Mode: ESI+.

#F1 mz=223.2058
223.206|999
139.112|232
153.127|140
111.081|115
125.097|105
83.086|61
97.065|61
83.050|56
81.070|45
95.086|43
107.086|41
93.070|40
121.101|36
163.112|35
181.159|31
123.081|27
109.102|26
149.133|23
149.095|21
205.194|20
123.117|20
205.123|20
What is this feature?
The ion is C15H27O+. RT 644 s.
Fragment ions: 81.070 C6H9+; 83.050 C5H7O+; 83.086 C6H11+; 93.070 C7H9+; 95.086 C7H11+; 97.065 C6H9O+; 107.086 C8H11+; 109.102 C8H13+; 111.081 C7H11O+; 121.101 C9H13+; 123.081 C8H11O+; 123.117 C9H15+; 125.097 C8H13O+ loss of C7H14; 139.112 C9H15O+ loss of C6H12; 149.133 C11H17+ loss of C4H10O; 153.127 C10H17O+ loss of C5H10; 181.159 C12H21O+ loss of C3H6; 223.206 C15H27O+ precursor

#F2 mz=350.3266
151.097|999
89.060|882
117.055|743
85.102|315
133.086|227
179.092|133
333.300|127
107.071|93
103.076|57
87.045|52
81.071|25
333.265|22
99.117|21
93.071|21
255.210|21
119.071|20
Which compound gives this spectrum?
C19H44NO4+; most likely C19H40O4 as [M+NH4]+. No structure assigned. Class: Organooxygen compounds. RT 658 s.
Fragment ions: 85.102 C6H13+; 87.045 C4H7O2+; 103.076 C5H11O2+; 107.071 C4H11O3+; 117.055 C5H9O3+; 151.097 C6H15O4+; 333.300 C19H41O4+ loss of NH3
Candidates for C19H40O4 [M+NH4]+, with the chance of each: 2-[2-(2-tridecoxyethoxy)ethoxy]ethanol, CCCCCCCCCCCCCOCCOCCOCCO, p=0.48; other, p=0.52

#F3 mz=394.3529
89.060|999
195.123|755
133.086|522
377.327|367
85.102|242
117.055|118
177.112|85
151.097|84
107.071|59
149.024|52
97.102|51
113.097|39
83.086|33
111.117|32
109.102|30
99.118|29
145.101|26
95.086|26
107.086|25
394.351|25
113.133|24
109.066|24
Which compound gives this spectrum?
C21H48NO5+; most likely C21H44O5 as [M+NH4]+. No structure assigned. Class: Organooxygen compounds. RT 657 s.
Fragment ions: 85.102 C6H13+; 97.102 C7H13+; 107.071 C4H11O3+; 117.055 C5H9O3+; 151.097 C6H15O4+; 195.123 C8H19O5+; 377.327 C21H45O5+ loss of NH3; 394.351 C21H48NO5+ precursor
Candidates for C21H44O5 [M+NH4]+, with the chance of each: 2-[2-[2-(2-tridecoxyethoxy)ethoxy]ethoxy]ethanol, CCCCCCCCCCCCCOCCOCCOCCOCCO, p=0.30; 2-[2-[2-[2-(11-methyldodecoxy)ethoxy]ethoxy]ethoxy]ethanol, CC(C)CCCCCCCCCCOCCOCCOCCOCCO, p=0.05; other, p=0.65

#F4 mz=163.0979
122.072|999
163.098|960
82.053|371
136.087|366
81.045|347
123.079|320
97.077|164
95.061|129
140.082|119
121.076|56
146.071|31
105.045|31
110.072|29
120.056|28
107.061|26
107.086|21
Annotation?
The ion is C8H11N4+. RT 664 s.
Fragment ions: 81.045 C4H5N2+ loss of C4H6N2; 95.061 C5H7N2+ loss of C3H4N2; 97.077 C5H9N2+ loss of C3H2N2; 121.076 C7H9N2+ loss of CH2N2; 122.072 C6H8N3+ loss of C2H3N; 123.079 C6H9N3+•; 136.087 C7H10N3+ loss of HCN; 163.098 C8H11N4+ precursor

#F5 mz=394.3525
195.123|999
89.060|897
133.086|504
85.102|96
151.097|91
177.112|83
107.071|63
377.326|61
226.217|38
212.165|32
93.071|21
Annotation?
C21H48NO5+; most likely C21H44O5 as [M+NH4]+. No structure assigned. Class: Organooxygen compounds. RT 662 s.
Fragment ions: 85.102 C6H13+; 107.071 C4H11O3+; 151.097 C6H15O4+; 195.123 C8H19O5+
Candidates for C21H44O5 [M+NH4]+, with the chance of each: 2-[2-[2-(2-tridecoxyethoxy)ethoxy]ethoxy]ethanol, CCCCCCCCCCCCCOCCOCCOCCOCCO, p=0.13; 2-[2-[2-(2-tridecan-7-yloxyethoxy)ethoxy]ethoxy]ethanol, CCCCCCC(CCCCCC)OCCOCCOCCOCCO, p=0.06; CCCCCCCCCCCC(C)OCCOCCOCCOCCO (in silico), p=0.04; other, p=0.77

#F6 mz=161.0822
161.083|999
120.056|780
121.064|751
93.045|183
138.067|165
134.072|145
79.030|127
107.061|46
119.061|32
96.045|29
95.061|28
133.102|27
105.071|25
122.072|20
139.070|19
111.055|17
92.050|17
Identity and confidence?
The ion is C8H9N4+. RT 664 s.
Fragment ions: 79.030 C4H3N2+ loss of C4H6N2; 93.045 C5H5N2+ loss of C3H4N2; 107.061 C6H7N2+ loss of C2H2N2; 119.061 C7H7N2+ loss of CH2N2; 120.056 C6H6N3+ loss of C2H3N; 121.064 C6H7N3+•; 134.072 C7H8N3+ loss of HCN; 161.083 C8H9N4+ precursor

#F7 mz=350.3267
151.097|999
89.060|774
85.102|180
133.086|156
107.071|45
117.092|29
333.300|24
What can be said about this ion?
C19H44NO4+; most likely C19H40O4 as [M+NH4]+. No structure assigned. Class: Organooxygen compounds. RT 663 s.
Fragment ions: 85.102 C6H13+; 107.071 C4H11O3+; 151.097 C6H15O4+
Candidates for C19H40O4 [M+NH4]+, with the chance of each: 2-[2-(2-tridecoxyethoxy)ethoxy]ethanol, CCCCCCCCCCCCCOCCOCCOCCO, p=0.50; 2-[2-(2-tridecan-2-yloxyethoxy)ethoxy]ethanol, CCCCCCCCCCCC(C)OCCOCCOCCO, p=0.09; other, p=0.41

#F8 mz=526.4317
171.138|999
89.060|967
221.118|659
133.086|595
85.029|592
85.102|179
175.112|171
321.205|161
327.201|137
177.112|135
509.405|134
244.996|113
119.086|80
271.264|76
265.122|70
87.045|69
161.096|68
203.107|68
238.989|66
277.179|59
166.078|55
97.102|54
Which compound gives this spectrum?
C27H60NO8+; most likely C27H56O8 as [M+NH4]+. No structure assigned. Class: Organooxygen compounds. RT 664 s.
Fragment ions: 85.029 C4H5O2+; 85.102 C6H13+; 87.045 C4H7O2+; 97.102 C7H13+; 119.086 C9H11+; 161.096 C11H13O+; 171.138 C10H19O2+; 175.112 C12H15O+; 203.107 C13H15O2+; 221.118 C13H17O3+; 271.264 C17H35O2+; 509.405 C27H57O8+ loss of NH3

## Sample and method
Source given for the study: environmental samples
Instrument: Q Exactive
Study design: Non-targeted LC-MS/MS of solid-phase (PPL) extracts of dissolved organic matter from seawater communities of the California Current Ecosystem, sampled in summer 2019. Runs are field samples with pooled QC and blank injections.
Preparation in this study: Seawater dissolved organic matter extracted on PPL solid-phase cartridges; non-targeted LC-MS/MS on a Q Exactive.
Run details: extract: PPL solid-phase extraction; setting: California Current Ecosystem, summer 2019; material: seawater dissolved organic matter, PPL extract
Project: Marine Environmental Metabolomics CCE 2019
